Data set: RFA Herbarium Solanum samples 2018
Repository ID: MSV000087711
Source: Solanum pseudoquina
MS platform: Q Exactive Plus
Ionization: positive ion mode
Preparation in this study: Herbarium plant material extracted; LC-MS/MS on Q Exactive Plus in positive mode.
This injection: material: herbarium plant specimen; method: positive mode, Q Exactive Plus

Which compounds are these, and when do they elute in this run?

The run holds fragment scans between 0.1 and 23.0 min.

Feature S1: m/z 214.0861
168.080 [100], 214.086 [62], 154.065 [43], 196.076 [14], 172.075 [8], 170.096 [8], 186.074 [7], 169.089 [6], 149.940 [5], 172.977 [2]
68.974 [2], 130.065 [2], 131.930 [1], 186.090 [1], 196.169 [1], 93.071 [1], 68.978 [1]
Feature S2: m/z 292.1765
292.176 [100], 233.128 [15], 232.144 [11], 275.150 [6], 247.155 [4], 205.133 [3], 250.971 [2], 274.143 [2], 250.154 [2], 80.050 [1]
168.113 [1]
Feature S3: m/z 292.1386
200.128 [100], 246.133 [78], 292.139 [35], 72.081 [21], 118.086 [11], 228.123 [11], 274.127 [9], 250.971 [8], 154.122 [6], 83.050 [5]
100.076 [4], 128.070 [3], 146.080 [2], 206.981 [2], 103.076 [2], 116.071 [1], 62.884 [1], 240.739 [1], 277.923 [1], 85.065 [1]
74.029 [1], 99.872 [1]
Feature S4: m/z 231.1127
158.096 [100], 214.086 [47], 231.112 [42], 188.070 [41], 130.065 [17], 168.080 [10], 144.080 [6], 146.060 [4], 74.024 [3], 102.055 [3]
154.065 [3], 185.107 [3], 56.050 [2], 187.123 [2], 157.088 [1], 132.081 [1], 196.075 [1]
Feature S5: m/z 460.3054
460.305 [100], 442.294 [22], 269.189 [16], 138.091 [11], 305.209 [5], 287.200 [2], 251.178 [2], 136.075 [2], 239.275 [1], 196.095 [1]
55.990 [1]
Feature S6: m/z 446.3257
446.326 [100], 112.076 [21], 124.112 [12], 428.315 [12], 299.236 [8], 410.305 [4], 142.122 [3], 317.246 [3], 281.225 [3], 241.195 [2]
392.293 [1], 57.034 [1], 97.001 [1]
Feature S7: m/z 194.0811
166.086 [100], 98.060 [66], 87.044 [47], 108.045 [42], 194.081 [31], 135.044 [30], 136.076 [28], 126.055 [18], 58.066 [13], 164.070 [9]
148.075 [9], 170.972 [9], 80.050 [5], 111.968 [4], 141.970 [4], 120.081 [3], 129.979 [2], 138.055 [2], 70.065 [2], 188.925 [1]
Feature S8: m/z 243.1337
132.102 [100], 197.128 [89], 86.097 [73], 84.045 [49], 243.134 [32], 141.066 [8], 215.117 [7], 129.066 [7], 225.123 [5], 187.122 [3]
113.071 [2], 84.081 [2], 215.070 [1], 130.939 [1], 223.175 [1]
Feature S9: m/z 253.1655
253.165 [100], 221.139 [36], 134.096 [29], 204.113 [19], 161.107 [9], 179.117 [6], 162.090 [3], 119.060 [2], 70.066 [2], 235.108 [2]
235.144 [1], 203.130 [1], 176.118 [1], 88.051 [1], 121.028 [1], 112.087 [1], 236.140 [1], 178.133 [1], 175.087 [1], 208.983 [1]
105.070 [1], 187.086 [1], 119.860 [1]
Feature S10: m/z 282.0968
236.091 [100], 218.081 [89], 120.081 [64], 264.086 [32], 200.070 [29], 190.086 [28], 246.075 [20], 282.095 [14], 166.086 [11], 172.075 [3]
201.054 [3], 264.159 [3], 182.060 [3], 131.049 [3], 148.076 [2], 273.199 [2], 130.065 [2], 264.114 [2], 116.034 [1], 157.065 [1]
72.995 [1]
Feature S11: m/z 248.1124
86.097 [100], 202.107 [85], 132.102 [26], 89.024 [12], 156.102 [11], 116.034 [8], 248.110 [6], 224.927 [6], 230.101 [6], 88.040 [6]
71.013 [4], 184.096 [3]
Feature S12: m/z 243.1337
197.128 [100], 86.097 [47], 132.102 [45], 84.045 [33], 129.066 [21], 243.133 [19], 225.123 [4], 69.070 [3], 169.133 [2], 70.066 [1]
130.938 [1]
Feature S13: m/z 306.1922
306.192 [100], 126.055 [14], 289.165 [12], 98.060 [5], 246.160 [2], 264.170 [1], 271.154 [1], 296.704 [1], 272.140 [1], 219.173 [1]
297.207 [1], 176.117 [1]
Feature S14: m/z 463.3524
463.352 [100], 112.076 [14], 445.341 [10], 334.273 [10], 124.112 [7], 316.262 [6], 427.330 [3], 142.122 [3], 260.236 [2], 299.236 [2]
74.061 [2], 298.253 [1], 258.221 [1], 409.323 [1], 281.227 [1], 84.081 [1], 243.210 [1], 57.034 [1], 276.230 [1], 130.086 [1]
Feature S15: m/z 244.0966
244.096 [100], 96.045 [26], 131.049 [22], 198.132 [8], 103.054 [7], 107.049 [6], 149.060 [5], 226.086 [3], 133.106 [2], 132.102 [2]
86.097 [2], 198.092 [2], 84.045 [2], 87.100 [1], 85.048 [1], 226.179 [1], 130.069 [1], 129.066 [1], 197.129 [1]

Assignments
S1 (214.0861): The ion is C13H12NO2+. Elutes at 4.6 min.
Fragment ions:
  154.065: C11H8N+
  168.080: C12H10N+
  170.096: C12H12N+
  172.075: C11H10NO+
  196.076: C13H10NO+
  214.086: C13H12NO2+ precursor
S2 (292.1765): Ion C14H22N5O2+, likely [M+H]+ of C14H21N5O2; structure open. Elutes at 5.0 min.
Fragment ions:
  80.050: C5H6N+
  205.133: C12H17N2O+
  232.144: C13H18N3O+
  233.128: C13H17N2O2+
  247.155: C13H19N4O+
  250.154: C13H20N3O2+
  275.150: C14H19N4O2+
  292.176: C14H22N5O2+ precursor
S3 (292.1386): Ion C12H22NO7+, likely [M+H]+ of C12H21NO7; structure open. Elutes at 4.4 min.
Fragment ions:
  72.081: C4H10N+
  83.050: C5H7O+
  100.076: C5H10NO+
  118.086: C5H12NO2+
  154.122: C9H16NO+
  200.128: C10H18NO3+
  228.123: C11H18NO4+
  246.133: C11H20NO5+
  292.139: C12H22NO7+ precursor
S4 (231.1127): Neutral formula C13H14N2O2 ([M+H]+); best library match Tetrahydroharman-3-carboxylic acid, SMILES C(=O)(O)C1Cc2c([nH]c3ccccc23)C(C)N1. Elutes at 4.6 min.
Fragment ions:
  56.050: C3H6N+
  74.024: C2H4NO2+
  102.055: C4H8NO2+
  130.065: C9H8N+ indolylmethyl (quinolinium)
  132.081: C9H10N+
  144.080: C10H10N+
  146.060: C9H8NO+
  154.065: C11H8N+
  158.096: C11H12N+
  168.080: C12H10N+
  185.107: C12H13N2+
  187.123: C12H15N2+
  188.070: C11H10NO2+
  196.075: C13H10NO+
  214.086: C13H12NO2+
  231.112: C13H15N2O2+ precursor
S5 (460.3054): The ion is C27H42NO5+. Elutes at 5.8 min.
Fragment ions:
  136.075: C8H10NO+
  138.091: C8H12NO+
  251.178: C19H23+
  269.189: C19H25O+
  287.200: C19H27O2+
  442.294: C27H40NO4+
  460.305: C27H42NO5+ precursor
Structure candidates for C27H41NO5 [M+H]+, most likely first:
  Cc1cnc(C(C)C2(O)CCC3C4CC(O)C5(O)CC(O)CCC5(C)C4CCC32C)c(O)c1 (in silico): 0.09
  CC1C2C(CC3C4CC=C5CC(O)CCC5(C)C4CC(O)C32C)OC12CCC(C(=O)O)CN2: 0.07
  none of these: 0.84
S6 (446.3257): The ion is C27H44NO4+. Elutes at 4.1 min.
Fragment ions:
  57.034: C3H5O+
  112.076: C6H10NO+
  124.112: C8H14N+
  142.122: C8H16NO+
  241.195: C18H25+
  281.225: C21H29+
  299.236: C21H31O+
  317.246: C21H33O2+
  410.305: C27H40NO2+
  428.315: C27H42NO3+
  446.326: C27H44NO4+ precursor
S7 (194.0811): The ion is C10H12NO3+. Elutes at 4.7 min.
Fragment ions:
  58.066: C3H8N+
  80.050: C5H6N+
  87.044: C4H7O2+
  98.060: C5H8NO+
  108.045: C6H6NO+
  126.055: C6H8NO2+
  135.044: C8H7O2+
  136.076: C8H10NO+
  148.075: C9H10NO+
  164.070: C9H10NO2+
  166.086: C9H12NO2+
  194.081: C10H12NO3+ precursor
Structure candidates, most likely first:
  4-[2-formyl-5-(hydroxymethyl)pyrrol-1-yl]butanoic acid, O=Cc1ccc(CO)n1CCCC(=O)O as [M+H-H2O]+: 0.49
  CCC1C(=O)OCc2ccc(C=O)n21 as [M+H]+: 0.09
  none of these: 0.42
S8 (243.1337): Ion C11H19N2O4+, likely [M+H]+ of C11H18N2O4; structure open. Elutes at 5.4 min.
Fragment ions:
  84.045: C4H6NO+
  86.097: C5H12N+
  129.066: C5H9N2O2+
  132.102: C6H14NO2+
  141.066: C6H9N2O2+
  197.128: C10H17N2O2+
  225.123: C11H17N2O3+
  243.134: C11H19N2O4+ precursor
Structure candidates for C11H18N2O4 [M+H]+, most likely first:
  3-(5-butan-2-yl-3,6-dioxopiperazin-2-yl)propanoic acid, CCC(C)C1NC(=O)C(CCC(=O)O)NC1=O: 0.05
  PyroglutamylIsoleucine, CCC(C)C(NC(=O)C1CCC(=O)N1)C(=O)O: 0.05
  Pyroglutamylleucine, CC(C)CC(NC(=O)C1CCC(=O)N1)C(=O)O: 0.05
  none of these: 0.85
S9 (253.1655): Best ion formula, uncertain: C12H21N4O2+. Elutes at 6.1 min.
Fragment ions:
  70.066: C4H8N+
  119.060: C7H7N2+
  134.096: C9H12N+
  161.107: C10H13N2+
  162.090: C10H12NO+
  179.117: C10H15N2O+
  204.113: C11H14N3O+
  253.165: C12H21N4O2+ precursor
S10 (282.0968): Ion C13H16NO6+, likely [M+H]+ of C13H15NO6; structure open. Class: Carboxylic acids and derivatives. Elutes at 6.4 min.
Fragment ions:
  120.081: C8H10N+
  166.086: C9H12NO2+
  190.086: C11H12NO2+
  200.070: C12H10NO2+
  218.081: C12H12NO3+
  236.091: C12H14NO4+
  246.075: C13H12NO4+
  264.086: C13H14NO5+
  282.095: C13H16NO6+ precursor
Structure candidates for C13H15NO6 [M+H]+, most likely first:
  O=C(O)CC(O)C(=O)NC(Cc1ccccc1)C(=O)O (in silico): 0.15
  O=C(CC(O)C(=O)O)NC(Cc1ccccc1)C(=O)O (in silico): 0.07
  none of these: 0.78
S11 (248.1124): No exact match. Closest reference: 2-(3-carboxypropanoylamino)-3-methylpentanoic acid, CCC(C)C(NC(=O)CCC(=O)O)C(=O)O ([M+H]+ 232.1179), shifted by +15.9949 (+O). Formula C10H17NO6, [M+H]+. Probably an extra oxygen (hydroxylated or oxidized form); the site is not known. Treat the relationship as a lead only. Elutes at 4.2 min.
Fragment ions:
  71.013: C3H3O2+
  86.097: C5H12N+
  89.024: C3H5O3+
  116.034: C4H6NO3+
  132.102: C6H14NO2+
  184.096: C9H14NO3+
  202.107: C9H16NO4+
  230.101: C10H16NO5+
  248.110: C10H18NO6+ precursor
S12 (243.1337): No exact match. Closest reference: Pyroglutamylvaline, CC(C)C(NC(=O)C1CCC(=O)N1)C(=O)O ([M+H]+ 229.1183), shifted by +14.0157 (+CH2). Formula C11H18N2O4, [M+H]+. Suggests one more CH2 (methylated form or homolog). The link is tentative. Elutes at 4.7 min.
Fragment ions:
  69.070: C5H9+
  70.066: C4H8N+
  84.045: C4H6NO+
  86.097: C5H12N+
  129.066: C5H9N2O2+
  132.102: C6H14NO2+
  169.133: C9H17N2O+
  197.128: C10H17N2O2+
  225.123: C11H17N2O3+
  243.133: C11H19N2O4+ precursor
S13 (306.1922): Best ion formula, uncertain: C15H24N5O2+. Elutes at 5.8 min.
Fragment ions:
  98.060: C5H8NO+
  126.055: C6H8NO2+
  246.160: C14H20N3O+
  264.170: C14H22N3O2+
  289.165: C15H21N4O2+
  306.192: C15H24N5O2+ precursor
S14 (463.3524): Ion C27H47N2O4+, likely [M+H]+ of C27H46N2O4; structure open. Elutes at 4.0 min.
Fragment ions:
  57.034: C3H5O+
  74.061: C3H8NO+
  84.081: C5H10N+
  112.076: C6H10NO+
  124.112: C8H14N+
  130.086: C6H12NO2+
  142.122: C8H16NO+
  243.210: C18H27+
  258.221: C18H28N+
  260.236: C18H30N+
  298.253: C21H32N+
  299.236: C21H31O+
  316.262: C21H34NO+
  334.273: C21H36NO2+
  445.341: C27H45N2O3+
  463.352: C27H47N2O4+ precursor
S15 (244.0966): The ion is C14H14NO3+. Elutes at 4.8 min.
Fragment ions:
  84.045: C4H6NO+
  96.045: C5H6NO+
  103.054: C8H7+
  107.049: C7H7O+
  131.049: C9H7O+
  149.060: C9H9O2+
  198.092: C13H12NO+
  226.086: C14H12NO2+
  244.096: C14H14NO3+ precursor
Structure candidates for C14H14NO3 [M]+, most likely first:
  2-(3-hydroxypyridin-1-ium-1-yl)-3-phenylpropanoate, O=C(O)C(Cc1ccccc1)[n+]1cccc(O)c1: 0.30
  none of these: 0.70
